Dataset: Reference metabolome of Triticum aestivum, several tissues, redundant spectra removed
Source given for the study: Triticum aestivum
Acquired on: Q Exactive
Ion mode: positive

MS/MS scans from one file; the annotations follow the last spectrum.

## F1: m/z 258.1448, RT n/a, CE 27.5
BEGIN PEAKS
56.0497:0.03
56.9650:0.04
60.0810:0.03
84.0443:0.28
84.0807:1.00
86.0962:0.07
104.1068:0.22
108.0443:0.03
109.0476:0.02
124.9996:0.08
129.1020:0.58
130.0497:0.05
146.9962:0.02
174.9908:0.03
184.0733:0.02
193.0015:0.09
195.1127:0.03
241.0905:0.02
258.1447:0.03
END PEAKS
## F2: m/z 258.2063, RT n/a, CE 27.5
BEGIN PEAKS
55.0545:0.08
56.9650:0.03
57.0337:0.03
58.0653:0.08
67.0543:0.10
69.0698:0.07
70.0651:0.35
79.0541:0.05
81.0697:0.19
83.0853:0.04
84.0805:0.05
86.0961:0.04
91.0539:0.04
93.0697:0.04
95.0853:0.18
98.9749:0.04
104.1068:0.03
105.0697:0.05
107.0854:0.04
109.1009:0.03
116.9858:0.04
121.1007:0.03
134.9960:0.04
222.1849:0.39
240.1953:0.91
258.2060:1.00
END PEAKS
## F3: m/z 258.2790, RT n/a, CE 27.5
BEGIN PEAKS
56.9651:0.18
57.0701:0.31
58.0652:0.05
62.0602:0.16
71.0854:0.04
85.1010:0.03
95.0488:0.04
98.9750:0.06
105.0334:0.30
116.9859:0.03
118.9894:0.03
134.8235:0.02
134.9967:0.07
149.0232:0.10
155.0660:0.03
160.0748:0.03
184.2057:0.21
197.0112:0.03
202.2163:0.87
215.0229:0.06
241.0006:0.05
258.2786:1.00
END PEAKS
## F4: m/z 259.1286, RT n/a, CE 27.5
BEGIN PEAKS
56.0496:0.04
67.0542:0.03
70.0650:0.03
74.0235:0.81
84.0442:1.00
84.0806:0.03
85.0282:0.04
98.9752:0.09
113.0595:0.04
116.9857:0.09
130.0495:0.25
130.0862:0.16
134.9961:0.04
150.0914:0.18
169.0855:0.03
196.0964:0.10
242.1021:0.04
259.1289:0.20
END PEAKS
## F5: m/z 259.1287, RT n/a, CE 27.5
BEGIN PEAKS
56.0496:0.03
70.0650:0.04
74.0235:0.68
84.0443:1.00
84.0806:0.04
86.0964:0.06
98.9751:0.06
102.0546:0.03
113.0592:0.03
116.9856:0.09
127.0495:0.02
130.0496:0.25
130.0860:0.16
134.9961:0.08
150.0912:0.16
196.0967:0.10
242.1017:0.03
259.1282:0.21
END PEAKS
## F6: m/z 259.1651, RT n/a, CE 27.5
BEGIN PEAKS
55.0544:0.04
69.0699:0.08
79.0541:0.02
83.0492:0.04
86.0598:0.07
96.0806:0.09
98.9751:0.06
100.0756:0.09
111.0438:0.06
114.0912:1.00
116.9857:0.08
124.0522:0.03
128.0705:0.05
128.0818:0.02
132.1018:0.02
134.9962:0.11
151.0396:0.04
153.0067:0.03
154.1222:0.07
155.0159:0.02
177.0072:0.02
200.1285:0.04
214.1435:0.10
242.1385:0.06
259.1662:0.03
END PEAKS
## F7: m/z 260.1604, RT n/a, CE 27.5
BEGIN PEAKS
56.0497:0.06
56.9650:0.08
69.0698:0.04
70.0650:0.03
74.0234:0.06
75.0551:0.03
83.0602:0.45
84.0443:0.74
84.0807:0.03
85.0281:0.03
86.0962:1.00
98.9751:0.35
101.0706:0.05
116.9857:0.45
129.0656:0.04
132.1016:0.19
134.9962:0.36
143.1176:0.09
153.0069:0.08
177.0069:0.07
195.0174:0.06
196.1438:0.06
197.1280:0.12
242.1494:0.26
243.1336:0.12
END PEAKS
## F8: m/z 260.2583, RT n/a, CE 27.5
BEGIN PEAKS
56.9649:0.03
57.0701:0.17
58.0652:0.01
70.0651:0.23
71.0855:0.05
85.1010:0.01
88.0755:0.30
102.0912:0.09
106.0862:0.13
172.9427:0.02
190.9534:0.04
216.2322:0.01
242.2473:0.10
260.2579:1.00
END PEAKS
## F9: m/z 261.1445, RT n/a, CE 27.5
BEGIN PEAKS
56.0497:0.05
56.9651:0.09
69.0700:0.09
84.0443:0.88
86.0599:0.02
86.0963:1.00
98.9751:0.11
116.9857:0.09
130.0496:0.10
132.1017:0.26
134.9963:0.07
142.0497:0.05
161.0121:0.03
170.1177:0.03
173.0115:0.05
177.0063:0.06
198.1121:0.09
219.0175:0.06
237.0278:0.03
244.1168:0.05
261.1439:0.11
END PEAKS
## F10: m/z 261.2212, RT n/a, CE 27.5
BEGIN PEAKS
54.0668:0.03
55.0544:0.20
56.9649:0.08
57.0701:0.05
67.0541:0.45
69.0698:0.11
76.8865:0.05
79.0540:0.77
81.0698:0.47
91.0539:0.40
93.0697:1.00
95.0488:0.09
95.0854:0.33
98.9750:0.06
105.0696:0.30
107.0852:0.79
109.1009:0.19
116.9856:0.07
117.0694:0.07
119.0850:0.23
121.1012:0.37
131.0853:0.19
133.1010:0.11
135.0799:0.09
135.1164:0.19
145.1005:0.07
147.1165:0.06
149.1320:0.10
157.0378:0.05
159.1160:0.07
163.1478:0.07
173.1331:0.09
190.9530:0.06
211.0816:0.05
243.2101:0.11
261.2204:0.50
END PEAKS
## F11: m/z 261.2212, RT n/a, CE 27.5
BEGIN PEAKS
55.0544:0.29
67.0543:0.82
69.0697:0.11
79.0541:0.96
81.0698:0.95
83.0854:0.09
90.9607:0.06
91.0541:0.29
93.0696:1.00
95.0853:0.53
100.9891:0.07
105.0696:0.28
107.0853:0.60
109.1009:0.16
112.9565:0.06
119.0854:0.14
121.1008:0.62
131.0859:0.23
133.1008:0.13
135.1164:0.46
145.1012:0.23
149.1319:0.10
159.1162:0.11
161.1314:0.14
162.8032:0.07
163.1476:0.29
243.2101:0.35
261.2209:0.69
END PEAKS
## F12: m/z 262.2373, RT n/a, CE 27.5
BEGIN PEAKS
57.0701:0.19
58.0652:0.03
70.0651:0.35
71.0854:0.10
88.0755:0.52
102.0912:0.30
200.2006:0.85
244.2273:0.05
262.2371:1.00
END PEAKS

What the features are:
F1 (258.1448): C11H20N3O4+; most likely C11H19N3O4 as [M+H]+. No structure assigned.
Peak formulas, by exact mass: m/z 84.0443 C4H6NO+; m/z 84.0807 C5H10N+; m/z 86.0962 C5H12N+; m/z 104.1068 C5H14NO+; m/z 129.1020 C6H13N2O+; m/z 130.0497 C5H8NO3+; m/z 258.1447 precursor
Ranked candidates: NC(CCC(=O)NC1CCCCNC1=O)C(=O)O as [M+H]+ (in silico): 15%; gamma-Glutamyllysine, NCCCCC(NC(=O)CCC(N)C(=O)O)C(=O)O as [M+H-H2O]+: 4%; 4-amino-5-oxo-5-[(2-oxoazepan-3-yl)amino]pentanoic acid, NC(CCC(=O)O)C(=O)NC1CCCCNC1=O as [M+H]+: 3%; other: 78%
F2 (258.2063): C14H28NO3+; most likely C14H27NO3 as [M+H]+. No structure assigned.
Peak formulas, by exact mass: m/z 55.0545 C4H7+; m/z 58.0653 C3H8N+; m/z 67.0543 C5H7+; m/z 69.0698 C5H9+; m/z 70.0651 C4H8N+; m/z 79.0541 C6H7+; m/z 81.0697 C6H9+; m/z 83.0853 C6H11+; m/z 84.0805 C5H10N+; m/z 91.0539 C7H7+; m/z 93.0697 C7H9+; m/z 95.0853 C7H11+; m/z 105.0697 C8H9+; m/z 107.0854 C8H11+; m/z 222.1849 C14H24NO+ (2 H2O lost); m/z 240.1953 C14H26NO2+ (H2O lost); m/z 258.2060 precursor
Ranked candidates for C14H27NO3 [M+H]+: CC1NC(CCCCCCCC(=O)O)CCC1O: 46%; other: 54%
F3 (258.2790): Composition C16H36NO+; not identified further.
Peak formulas, by exact mass: m/z 57.0701 C4H9+; m/z 58.0652 C3H8N+; m/z 62.0602 C2H8NO+; m/z 71.0854 C5H11+; m/z 184.2057 C12H26N+ (C4H10O lost); m/z 202.2163 C12H28NO+ (C4H8 lost); m/z 258.2786 precursor
F4 (259.1286): C11H19N2O5+; most likely C11H18N2O5 as [M+H]+. No structure assigned.
Peak formulas, by exact mass: m/z 56.0496 C3H6N+; m/z 74.0235 C2H4NO2+; m/z 84.0442 C4H6NO+; m/z 130.0495 C5H8NO3+; m/z 130.0862 C6H12NO2+; m/z 150.0914 C9H12NO+; m/z 196.0964 C10H14NO3+ (CH5NO2 lost); m/z 259.1289 precursor
Ranked candidates for C11H18N2O5 [M+H]+: C=C(C)CC(NC(=O)CCC(N)C(=O)O)C(=O)O (in silico): 12%; other: 88%
F5 (259.1287): C11H19N2O5+; most likely C11H18N2O5 as [M+H]+. No structure assigned.
Peak formulas, by exact mass: m/z 74.0235 C2H4NO2+; m/z 84.0443 C4H6NO+; m/z 86.0964 C5H12N+; m/z 130.0496 C5H8NO3+; m/z 130.0860 C6H12NO2+; m/z 150.0912 C9H12NO+; m/z 196.0967 C10H14NO3+ (CH5NO2 lost); m/z 259.1282 precursor
Ranked candidates for C11H18N2O5 [M+H]+: C=C(C)CC(NC(=O)CCC(N)C(=O)O)C(=O)O (in silico): 12%; other: 88%
F6 (259.1651): C12H23N2O4+; most likely C12H22N2O4 as [M+H]+. No structure assigned. Class: Fatty Acyls.
Peak formulas, by exact mass: m/z 69.0699 C5H9+; m/z 86.0598 C4H8NO+; m/z 96.0806 C6H10N+; m/z 100.0756 C5H10NO+; m/z 111.0438 C6H7O2+; m/z 114.0912 C6H12NO+; m/z 128.0705 C6H10NO2+; m/z 154.1222 C9H16NO+; m/z 200.1285 C10H18NO3+ (C2H5NO lost); m/z 214.1435 C11H20NO3+ (CH3NO lost); m/z 242.1385 C12H20NO4+ (NH3 lost); m/z 259.1662 precursor
Ranked candidates for C12H22N2O4 [M+H]+: NC(=O)CCCCC(=O)NCCCCCC(=O)O (in silico): 11%; other: 89%
F7 (260.1604): C11H22N3O4+; most likely C11H21N3O4 as [M+H]+. No structure assigned. Class: Carboxylic acids and derivatives.
Peak formulas, by exact mass: m/z 56.0497 C3H6N+; m/z 69.0698 C5H9+; m/z 74.0234 C2H4NO2+; m/z 83.0602 C4H7N2+; m/z 84.0443 C4H6NO+; m/z 86.0962 C5H12N+; m/z 101.0706 C4H9N2O+; m/z 132.1016 C6H14NO2+; m/z 143.1176 C7H15N2O+; m/z 196.1438 C10H18N3O+ (CH2O2 + H2O lost); m/z 197.1280 C10H17N2O2+ (CH5NO2 lost); m/z 242.1494 C11H20N3O3+ (H2O lost); m/z 243.1336 C11H19N2O4+ (NH3 lost)
Ranked candidates for C11H21N3O4 [M+H]+: Gln-Ile, CCC(C)C(NC(=O)C(N)CCC(N)=O)C(=O)O: 13%; Gln-Leu, CC(C)CC(NC(=O)C(N)CCC(N)=O)C(=O)O: 4%; other: 83%
F8 (260.2583): Composition C15H34NO2+; not identified further. Class: Fatty Acyls.
Peak formulas, by exact mass: m/z 57.0701 C4H9+; m/z 71.0855 C5H11+; m/z 242.2473 C15H32NO+ (H2O lost); m/z 260.2579 precursor
F9 (261.1445): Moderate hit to gamma-Glutamylleucine, CC(C)CC(NC(=O)CCC(N)C(=O)O)C(=O)O; C11H20N2O5 as [M+H]+. The formula is firmer than the structure.
Peak formulas, by exact mass: m/z 56.0497 C3H6N+; m/z 84.0443 C4H6NO+; m/z 86.0599 C4H8NO+; m/z 86.0963 C5H12N+; m/z 130.0496 C5H8NO3+; m/z 132.1017 C6H14NO2+; m/z 142.0497 C6H8NO3+; m/z 170.1177 C9H16NO2+ (C2H5NO3 lost); m/z 198.1121 C10H16NO3+ (CH5NO2 lost); m/z 244.1168 C11H18NO5+ (NH3 lost); m/z 261.1439 precursor
F10 (261.2212): Composition C18H29O+; not identified further.
Peak formulas, by exact mass: m/z 55.0544 C4H7+; m/z 57.0701 C4H9+; m/z 67.0541 C5H7+; m/z 69.0698 C5H9+; m/z 79.0540 C6H7+; m/z 81.0698 C6H9+; m/z 91.0539 C7H7+; m/z 93.0697 C7H9+; m/z 95.0488 C6H7O+; m/z 95.0854 C7H11+; m/z 105.0696 C8H9+; m/z 107.0852 C8H11+; m/z 109.1009 C8H13+; m/z 117.0694 C9H9+; m/z 119.0850 C9H11+; m/z 121.1012 C9H13+; m/z 131.0853 C10H11+; m/z 133.1010 C10H13+; m/z 135.0799 C9H11O+; m/z 135.1164 C10H15+; m/z 145.1005 C11H13+; m/z 147.1165 C11H15+; m/z 149.1320 C11H17+; m/z 159.1160 C12H15+; m/z 163.1478 C12H19+ (C6H10O lost); m/z 173.1331 C13H17+ (C5H12O lost); m/z 243.2101 C18H27+ (H2O lost); m/z 261.2204 precursor
F11 (261.2212): Composition C18H29O+; not identified further.
Peak formulas, by exact mass: m/z 55.0544 C4H7+; m/z 67.0543 C5H7+; m/z 69.0697 C5H9+; m/z 79.0541 C6H7+; m/z 81.0698 C6H9+; m/z 83.0854 C6H11+; m/z 91.0541 C7H7+; m/z 93.0696 C7H9+; m/z 95.0853 C7H11+; m/z 105.0696 C8H9+; m/z 107.0853 C8H11+; m/z 109.1009 C8H13+; m/z 119.0854 C9H11+; m/z 121.1008 C9H13+; m/z 131.0859 C10H11+; m/z 133.1008 C10H13+; m/z 135.1164 C10H15+; m/z 145.1012 C11H13+; m/z 149.1319 C11H17+; m/z 159.1162 C12H15+; m/z 161.1314 C12H17+; m/z 163.1476 C12H19+ (C6H10O lost); m/z 243.2101 C18H27+ (H2O lost); m/z 261.2209 precursor
F12 (262.2373): Composition C14H32NO3+; not identified further.
Peak formulas, by exact mass: m/z 57.0701 C4H9+; m/z 70.0651 C4H8N+; m/z 71.0854 C5H11+; m/z 88.0755 C4H10NO+; m/z 102.0912 C5H12NO+; m/z 200.2006 C12H26NO+ (C2H6O2 lost); m/z 244.2273 C14H30NO2+ (H2O lost); m/z 262.2371 precursor
